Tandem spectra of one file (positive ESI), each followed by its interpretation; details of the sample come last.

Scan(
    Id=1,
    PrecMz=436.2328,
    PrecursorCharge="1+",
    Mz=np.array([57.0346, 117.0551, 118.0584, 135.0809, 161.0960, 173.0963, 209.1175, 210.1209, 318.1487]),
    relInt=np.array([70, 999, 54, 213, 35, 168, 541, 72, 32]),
    assignment=["C3H5O+", "C5H9O3+", "", "C9H11O+", "", "C12H13O+", "C12H17O3+", "", ""]
)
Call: Likely formula C23H30O7 ([M+NH4]+, ion C23H34NO7+). Class: Benzene and substituted derivatives. (p = 0.98). Observed at 460 s.
Structure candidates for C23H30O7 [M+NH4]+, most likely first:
  CC(=O)OCC(O)COc1ccc(C(C)(C)c2ccc(OCC(O)CO)cc2)cc1 (in silico) (0.20)
  CC(=O)OC(CO)COc1ccc(C(C)(C)c2ccc(OCC(O)CO)cc2)cc1 (in silico) (0.04)
  something else (0.76)

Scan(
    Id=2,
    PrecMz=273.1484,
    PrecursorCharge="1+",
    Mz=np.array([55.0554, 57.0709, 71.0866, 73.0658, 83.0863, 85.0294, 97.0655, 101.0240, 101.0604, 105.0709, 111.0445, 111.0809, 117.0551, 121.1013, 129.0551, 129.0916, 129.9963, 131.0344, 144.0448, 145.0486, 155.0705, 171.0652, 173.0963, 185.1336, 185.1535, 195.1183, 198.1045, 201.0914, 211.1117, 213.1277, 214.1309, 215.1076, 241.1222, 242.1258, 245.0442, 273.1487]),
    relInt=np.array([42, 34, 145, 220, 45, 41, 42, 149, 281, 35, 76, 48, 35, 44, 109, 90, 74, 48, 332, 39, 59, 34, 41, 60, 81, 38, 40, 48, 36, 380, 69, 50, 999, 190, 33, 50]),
    assignment=["C4H7+", "", "C5H11+", "C4H9O+", "C6H11+", "C4H5O2+", "C6H9O+", "C4H5O3+", "C5H9O2+", "", "C6H7O2+", "C7H11O+", "", "C9H13+", "C6H9O3+", "C7H13O2+", "", "", "", "", "C8H11O3+", "", "C12H13O+", "C14H17+", "", "", "", "C13H13O2+", "", "C15H17O+", "", "C14H15O2+", "C16H17O2+", "", "", "C17H21O3+ (precursor)"]
)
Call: Ion formula C17H21O3+; adduct and structure open. (p = 0.93). Observed at 461 s.

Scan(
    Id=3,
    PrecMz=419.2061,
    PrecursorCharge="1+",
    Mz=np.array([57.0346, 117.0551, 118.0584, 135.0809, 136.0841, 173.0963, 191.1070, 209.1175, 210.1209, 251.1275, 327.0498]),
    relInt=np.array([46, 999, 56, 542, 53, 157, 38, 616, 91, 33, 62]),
    assignment=["C3H5O+", "C5H9O3+", "", "C9H11O+", "", "C12H13O+", "", "C12H17O3+", "", "", ""]
)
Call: Likely formula C23H30O7 ([M+H]+, ion C23H31O7+). Class: Benzene and substituted derivatives. (p = 0.99). Observed at 461 s.
Structure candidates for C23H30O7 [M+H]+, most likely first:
  CC(=O)OCC(O)COc1ccc(C(C)(C)c2ccc(OCC(O)CO)cc2)cc1 (in silico) (0.14)
  CC(=O)OC(CO)COc1ccc(C(C)(C)c2ccc(OCC(O)CO)cc2)cc1 (in silico) (0.05)
  something else (0.81)

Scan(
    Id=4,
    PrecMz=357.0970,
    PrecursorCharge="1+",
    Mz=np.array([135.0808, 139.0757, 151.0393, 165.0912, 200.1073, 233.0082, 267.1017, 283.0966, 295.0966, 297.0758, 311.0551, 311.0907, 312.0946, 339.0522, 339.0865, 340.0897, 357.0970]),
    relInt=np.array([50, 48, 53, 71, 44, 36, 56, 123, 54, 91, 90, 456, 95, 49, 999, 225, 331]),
    assignment=["C9H11O+", "C8H11O2+", "C8H7O3+", "", "", "", "C17H15O3+", "C17H15O4+", "C18H15O4+", "C17H13O5+", "C17H11O6+", "", "", "", "C19H15O6+", "", "C19H17O7+ (precursor)"]
)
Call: Likely formula C19H16O7 ([M+H]+, ion C19H17O7+). (p = 0.98). Observed at 463 s.

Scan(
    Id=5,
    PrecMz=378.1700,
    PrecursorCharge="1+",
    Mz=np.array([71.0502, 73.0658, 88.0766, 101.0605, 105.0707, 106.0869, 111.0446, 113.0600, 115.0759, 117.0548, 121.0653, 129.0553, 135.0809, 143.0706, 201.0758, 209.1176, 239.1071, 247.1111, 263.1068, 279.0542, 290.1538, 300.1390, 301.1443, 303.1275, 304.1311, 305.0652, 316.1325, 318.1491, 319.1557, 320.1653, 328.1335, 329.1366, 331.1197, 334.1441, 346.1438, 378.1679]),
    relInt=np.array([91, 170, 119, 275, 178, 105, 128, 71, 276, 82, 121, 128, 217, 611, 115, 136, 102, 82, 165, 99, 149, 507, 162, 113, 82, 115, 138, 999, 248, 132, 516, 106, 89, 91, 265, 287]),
    assignment=["C4H7O+", "C4H9O+", "C4H10NO+", "C5H9O2+", "C8H9+", "C4H12NO2+", "C6H7O2+", "C6H9O2+", "C6H11O2+", "C5H9O3+", "C8H9O+", "C6H9O3+", "C9H11O+", "C7H11O3+", "", "C12H17O3+", "C16H15O2+", "", "C18H15O2+", "", "C20H20NO+", "C21H18NO+", "", "C20H17NO2+•", "", "", "", "C21H20NO2+", "", "C21H22NO2+", "C22H18NO2+", "", "", "C21H20NO3+", "C22H20NO3+", "C23H24NO4+ (precursor)"]
)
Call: Ion formula probably C23H24NO4+. (p = 0.82). Observed at 464 s.

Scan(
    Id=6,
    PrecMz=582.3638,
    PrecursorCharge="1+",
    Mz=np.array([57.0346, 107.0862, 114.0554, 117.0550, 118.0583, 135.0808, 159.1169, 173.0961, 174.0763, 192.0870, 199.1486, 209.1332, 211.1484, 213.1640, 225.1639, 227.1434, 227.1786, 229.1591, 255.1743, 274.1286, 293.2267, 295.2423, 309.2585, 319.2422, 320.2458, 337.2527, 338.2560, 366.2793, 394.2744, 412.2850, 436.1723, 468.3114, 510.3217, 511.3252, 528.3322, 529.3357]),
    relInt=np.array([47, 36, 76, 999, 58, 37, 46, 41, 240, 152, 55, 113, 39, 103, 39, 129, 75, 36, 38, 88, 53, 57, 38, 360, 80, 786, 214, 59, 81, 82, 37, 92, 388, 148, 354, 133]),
    assignment=["C3H5O+", "", "C5H8NO2+", "C5H9O3+", "", "", "C12H15+", "C12H13O+", "C7H12NO4+", "C7H14NO5+", "C15H19+", "C16H17+", "", "C16H21+", "", "C16H19O+", "", "", "", "C12H20NO6+", "C22H29+", "C22H31+", "", "C24H31+", "", "", "", "", "", "", "", "C29H42NO4+", "C31H44NO5+", "", "C31H46NO6+", ""]
)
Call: Ion formula probably C31H52NO9+. (p = 0.67). Observed at 464 s.

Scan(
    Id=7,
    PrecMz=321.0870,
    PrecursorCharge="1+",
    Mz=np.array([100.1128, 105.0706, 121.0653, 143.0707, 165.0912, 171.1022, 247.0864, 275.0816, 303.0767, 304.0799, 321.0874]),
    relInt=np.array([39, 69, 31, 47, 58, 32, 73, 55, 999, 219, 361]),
    assignment=["", "", "", "", "", "", "C16H11N2O+", "C17H11N2O2+", "C18H11N2O3+", "", "C18H13N2O4+ (precursor)"]
)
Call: Ion formula probably C18H13N2O4+. (p = 0.64). Observed at 465 s.

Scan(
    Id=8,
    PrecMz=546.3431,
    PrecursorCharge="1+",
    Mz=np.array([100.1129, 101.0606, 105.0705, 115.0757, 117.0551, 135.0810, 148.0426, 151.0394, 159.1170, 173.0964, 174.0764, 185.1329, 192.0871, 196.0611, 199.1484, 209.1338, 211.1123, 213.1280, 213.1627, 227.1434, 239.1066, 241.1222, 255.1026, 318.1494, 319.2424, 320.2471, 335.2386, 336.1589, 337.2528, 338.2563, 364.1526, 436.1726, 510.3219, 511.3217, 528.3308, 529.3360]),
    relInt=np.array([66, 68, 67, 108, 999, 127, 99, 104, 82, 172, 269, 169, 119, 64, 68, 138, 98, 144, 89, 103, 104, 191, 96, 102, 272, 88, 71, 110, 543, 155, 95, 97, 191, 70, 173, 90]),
    assignment=["C6H14N+", "C5H9O2+", "C8H9+", "C6H11O2+", "C5H9O3+", "C9H11O+", "", "C8H7O3+", "C12H15+", "C12H13O+", "C7H12NO4+", "C14H17+", "C7H14NO5+", "C9H10NO4+", "C15H19+", "C16H17+", "C15H15O+", "C15H17O+", "", "C16H19O+", "C16H15O2+", "C16H17O2+", "C16H15O3+", "", "C24H31+", "", "C24H31O+", "C18H24O6+•", "C24H33O+", "", "", "", "C31H44NO5+", "", "", ""]
)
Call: The ion is best explained as C31H48NO7+. Observed at 466 s.

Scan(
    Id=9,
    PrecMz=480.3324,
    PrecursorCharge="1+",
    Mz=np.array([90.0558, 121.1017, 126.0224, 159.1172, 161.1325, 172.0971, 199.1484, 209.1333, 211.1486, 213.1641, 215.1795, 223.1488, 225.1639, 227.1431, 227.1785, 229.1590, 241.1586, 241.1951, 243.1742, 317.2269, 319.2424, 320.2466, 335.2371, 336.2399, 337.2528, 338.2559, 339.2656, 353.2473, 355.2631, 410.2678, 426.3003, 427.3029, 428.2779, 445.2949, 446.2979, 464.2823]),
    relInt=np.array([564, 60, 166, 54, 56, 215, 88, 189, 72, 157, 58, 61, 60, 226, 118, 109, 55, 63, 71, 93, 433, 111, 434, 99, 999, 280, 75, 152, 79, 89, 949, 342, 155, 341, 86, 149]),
    assignment=["C3H8NO2+", "C9H13+", "", "C12H15+", "C12H17+", "C8H14NO3+", "C15H19+", "C16H17+", "C16H19+", "C16H21+", "C16H23+", "C17H19+", "C17H21+", "C16H19O+", "", "C16H21O+", "C17H21O+", "C18H25+", "C17H23O+", "C24H29+", "C24H31+", "", "C24H31O+", "", "C24H33O+", "", "", "C24H33O2+", "C24H35O2+", "", "C27H40NO3+", "", "", "C27H41O5+", "", ""]
)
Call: Ion formula C27H46NO6+; adduct and structure open. Class: Steroids and steroid derivatives. (p = 0.97). Observed at 466 s.

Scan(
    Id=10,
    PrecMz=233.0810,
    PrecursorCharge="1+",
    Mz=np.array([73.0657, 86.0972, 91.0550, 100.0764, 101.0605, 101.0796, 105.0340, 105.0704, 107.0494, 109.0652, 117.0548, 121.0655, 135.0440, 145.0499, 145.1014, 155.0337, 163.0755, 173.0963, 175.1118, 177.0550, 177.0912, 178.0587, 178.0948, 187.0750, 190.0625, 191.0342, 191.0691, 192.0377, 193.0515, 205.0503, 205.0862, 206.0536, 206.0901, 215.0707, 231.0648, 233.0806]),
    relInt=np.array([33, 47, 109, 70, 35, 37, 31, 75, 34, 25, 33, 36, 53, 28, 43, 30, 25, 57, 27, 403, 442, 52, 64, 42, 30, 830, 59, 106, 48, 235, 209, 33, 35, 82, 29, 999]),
    assignment=["", "", "C7H7+", "", "C5H9O2+", "", "", "C8H9+", "C7H7O+", "", "C5H9O3+", "C8H9O+", "C8H7O2+", "", "C11H13+", "", "", "", "", "C10H9O3+", "C11H13O2+", "", "", "", "", "C10H7O4+", "", "", "", "C11H9O4+", "C12H13O3+", "", "", "C13H11O3+", "", "C13H13O4+ (precursor)"]
)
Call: Ion formula C13H13O4+; adduct and structure open. (p = 1.00). Observed at 469 s.

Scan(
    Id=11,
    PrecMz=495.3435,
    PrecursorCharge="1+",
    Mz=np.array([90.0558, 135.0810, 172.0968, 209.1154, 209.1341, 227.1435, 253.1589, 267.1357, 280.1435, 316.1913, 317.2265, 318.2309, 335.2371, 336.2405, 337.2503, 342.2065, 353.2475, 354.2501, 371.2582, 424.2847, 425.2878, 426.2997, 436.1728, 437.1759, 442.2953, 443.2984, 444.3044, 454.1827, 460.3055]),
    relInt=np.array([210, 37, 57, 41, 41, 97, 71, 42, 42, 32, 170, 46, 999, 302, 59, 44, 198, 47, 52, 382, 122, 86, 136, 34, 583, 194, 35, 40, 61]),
    assignment=["C3H8NO2+", "", "C8H14NO3+", "", "C16H17+", "C16H19O+", "C18H21O+", "C13H19N2O4+", "", "", "C24H29+", "", "C24H31O+", "", "C19H33N2O3+", "", "C24H33O2+", "", "C24H35O3+", "C27H38NO3+", "", "", "", "", "C27H40NO4+", "", "", "", "C27H42NO5+"]
)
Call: Likely formula C27H43NO6 ([M+NH4]+, ion C27H47N2O6+). Class: Steroids and steroid derivatives. (p = 0.97). Observed at 470 s.

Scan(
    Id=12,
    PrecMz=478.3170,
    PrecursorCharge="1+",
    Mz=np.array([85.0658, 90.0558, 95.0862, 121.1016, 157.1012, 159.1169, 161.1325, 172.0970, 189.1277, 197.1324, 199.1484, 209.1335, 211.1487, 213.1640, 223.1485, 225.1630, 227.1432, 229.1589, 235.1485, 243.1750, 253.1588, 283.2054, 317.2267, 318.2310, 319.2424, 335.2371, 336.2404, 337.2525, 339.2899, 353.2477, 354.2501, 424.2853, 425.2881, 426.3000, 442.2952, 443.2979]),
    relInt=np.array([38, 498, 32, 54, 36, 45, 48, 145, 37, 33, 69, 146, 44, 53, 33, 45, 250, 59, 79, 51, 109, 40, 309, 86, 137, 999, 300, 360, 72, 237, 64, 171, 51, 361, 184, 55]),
    assignment=["", "C3H8NO2+", "", "C9H13+", "", "C12H15+", "C12H17+", "C8H14NO3+", "", "", "C15H19+", "C16H17+", "C16H19+", "C16H21+", "", "", "C16H19O+", "C16H21O+", "C18H19+", "C17H23O+", "C18H21O+", "", "C24H29+", "", "C24H31+", "C24H31O+", "", "C24H33O+", "C21H39O3+", "C24H33O2+", "", "C27H38NO3+", "", "", "C27H40NO4+", ""]
)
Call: Ion formula C27H44NO6+; adduct and structure open. Class: Steroids and steroid derivatives. (p = 1.00). Observed at 470 s.

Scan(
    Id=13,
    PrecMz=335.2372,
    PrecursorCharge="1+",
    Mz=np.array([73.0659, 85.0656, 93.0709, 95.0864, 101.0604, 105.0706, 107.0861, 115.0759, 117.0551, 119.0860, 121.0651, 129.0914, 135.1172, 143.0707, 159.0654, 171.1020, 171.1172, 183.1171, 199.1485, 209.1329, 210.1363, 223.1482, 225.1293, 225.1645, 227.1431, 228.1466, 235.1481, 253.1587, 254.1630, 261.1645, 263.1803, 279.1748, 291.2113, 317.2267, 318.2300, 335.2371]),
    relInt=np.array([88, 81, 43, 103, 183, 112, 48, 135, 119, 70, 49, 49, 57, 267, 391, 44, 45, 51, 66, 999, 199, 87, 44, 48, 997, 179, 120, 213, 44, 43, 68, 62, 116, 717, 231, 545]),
    assignment=["C4H9O+", "C5H9O+", "C7H9+", "C7H11+", "", "C8H9+", "C8H11+", "", "", "C9H11+", "C8H9O+", "", "C10H15+", "", "", "", "C13H15+", "C14H15+", "C15H19+", "C16H17+", "", "C17H19+", "", "C17H21+", "C16H19O+", "", "C18H19+", "C18H21O+", "", "C20H21+", "C20H23+", "C20H23O+", "C22H27+", "C24H29+", "", "C24H31O+ (precursor)"]
)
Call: Ion formula C24H31O+; adduct and structure open. May be an in-source fragment. (p = 0.98). Observed at 474 s.

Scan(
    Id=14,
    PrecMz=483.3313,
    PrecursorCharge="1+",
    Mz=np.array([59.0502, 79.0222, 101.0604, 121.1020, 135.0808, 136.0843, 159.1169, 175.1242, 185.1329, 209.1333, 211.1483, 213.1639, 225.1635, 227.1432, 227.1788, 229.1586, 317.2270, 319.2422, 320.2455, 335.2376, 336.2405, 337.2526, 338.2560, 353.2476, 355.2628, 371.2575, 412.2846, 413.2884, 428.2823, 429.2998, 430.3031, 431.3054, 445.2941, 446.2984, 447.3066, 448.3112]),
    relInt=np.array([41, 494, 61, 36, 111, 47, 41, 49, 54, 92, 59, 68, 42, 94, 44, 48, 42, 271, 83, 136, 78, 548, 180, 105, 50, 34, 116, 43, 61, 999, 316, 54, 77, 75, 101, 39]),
    assignment=["C3H7O+", "", "C5H9O2+", "", "C9H11O+", "", "C12H15+", "", "C14H17+", "C16H17+", "C16H19+", "C16H21+", "", "C16H19O+", "", "C16H21O+", "", "C24H31+", "", "C24H31O+", "", "C24H33O+", "", "C24H33O2+", "", "", "C23H40O6+•", "", "", "C27H41O4+", "", "", "", "", "", ""]
)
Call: Likely formula C27H46O7 ([M+H]+, ion C27H47O7+). Class: Steroids and steroid derivatives. (p = 0.98). Observed at 474 s.

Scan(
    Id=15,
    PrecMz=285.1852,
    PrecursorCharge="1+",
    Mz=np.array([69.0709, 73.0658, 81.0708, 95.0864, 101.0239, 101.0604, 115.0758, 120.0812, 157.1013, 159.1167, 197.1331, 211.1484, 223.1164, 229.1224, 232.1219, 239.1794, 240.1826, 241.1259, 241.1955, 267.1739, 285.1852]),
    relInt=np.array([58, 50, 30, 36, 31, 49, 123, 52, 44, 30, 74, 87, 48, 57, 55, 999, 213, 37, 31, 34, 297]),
    assignment=["C5H9+", "C4H9O+", "", "", "", "C5H9O2+", "C6H11O2+", "", "C12H13+", "", "C15H17+", "C16H19+", "", "C15H17O2+", "", "C18H23+", "", "", "", "", "C19H25O2+ (precursor)"]
)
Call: Ion formula C19H25O2+; adduct and structure open. (p = 1.00). Observed at 474 s.

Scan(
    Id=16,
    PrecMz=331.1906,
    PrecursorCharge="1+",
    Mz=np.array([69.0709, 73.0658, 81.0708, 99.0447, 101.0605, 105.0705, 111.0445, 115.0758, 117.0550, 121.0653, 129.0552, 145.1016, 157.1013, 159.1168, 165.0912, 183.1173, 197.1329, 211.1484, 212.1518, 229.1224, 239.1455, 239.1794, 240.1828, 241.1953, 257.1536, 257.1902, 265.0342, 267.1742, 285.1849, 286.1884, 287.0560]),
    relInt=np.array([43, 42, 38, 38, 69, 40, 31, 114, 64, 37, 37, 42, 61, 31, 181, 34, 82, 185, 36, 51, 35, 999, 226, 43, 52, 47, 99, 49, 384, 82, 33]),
    assignment=["C5H9+", "C4H9O+", "", "", "C5H9O2+", "C8H9+", "", "C6H11O2+", "C5H9O3+", "", "", "C11H13+", "C12H13+", "", "C10H13O2+", "", "C15H17+", "C16H19+", "", "C15H17O2+", "", "C18H23+", "", "C18H25+", "C17H21O2+", "C18H25O+", "", "C19H23O+", "C19H25O2+", "", ""]
)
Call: Likely formula C20H26O4 ([M+H]+, ion C20H27O4+). (p = 0.78). Observed at 475 s.

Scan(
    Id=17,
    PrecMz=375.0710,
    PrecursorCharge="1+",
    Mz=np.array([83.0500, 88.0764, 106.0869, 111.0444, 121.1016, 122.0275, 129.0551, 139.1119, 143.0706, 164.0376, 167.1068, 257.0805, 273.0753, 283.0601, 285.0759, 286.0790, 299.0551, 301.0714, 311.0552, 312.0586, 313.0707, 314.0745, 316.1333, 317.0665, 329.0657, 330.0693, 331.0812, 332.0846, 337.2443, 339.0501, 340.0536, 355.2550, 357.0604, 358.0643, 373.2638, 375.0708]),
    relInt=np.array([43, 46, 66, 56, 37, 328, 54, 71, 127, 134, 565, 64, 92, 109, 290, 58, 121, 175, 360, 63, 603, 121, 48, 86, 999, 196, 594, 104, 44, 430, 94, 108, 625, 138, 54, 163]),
    assignment=["C5H7O+", "", "", "C6H7O2+", "", "", "C6H9O3+", "", "", "", "", "", "", "C16H11O5+", "C16H13O5+", "", "C16H11O6+", "C16H13O6+", "C17H11O6+", "", "C17H13O6+", "", "", "C16H13O7+", "C17H13O7+", "", "C17H15O7+", "", "", "C18H11O7+", "", "", "C18H13O8+", "", "", "C18H15O9+ (precursor)"]
)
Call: Ion formula C18H15O9+; adduct and structure open. (p = 0.99). Observed at 475 s.

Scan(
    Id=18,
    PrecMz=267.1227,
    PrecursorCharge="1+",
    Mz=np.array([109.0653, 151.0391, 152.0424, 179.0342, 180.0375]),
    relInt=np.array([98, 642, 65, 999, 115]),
    assignment=["C7H9O+", "C8H7O3+", "", "C9H7O4+", ""]
)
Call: Likely formula C14H18O5 ([M+H]+, ion C14H19O5+). (p = 0.95). Observed at 476 s.

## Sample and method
Species: Fusarium fujikuroi
MS platform: Q Exactive
This injection: medium: low-nitrogen ICI medium (6 mM NH4NO3); treatment: conditioned medium of R. solanacearum ΔrmyA mutant (no ralsolamycin); material: culture extract
Project: Fusarium
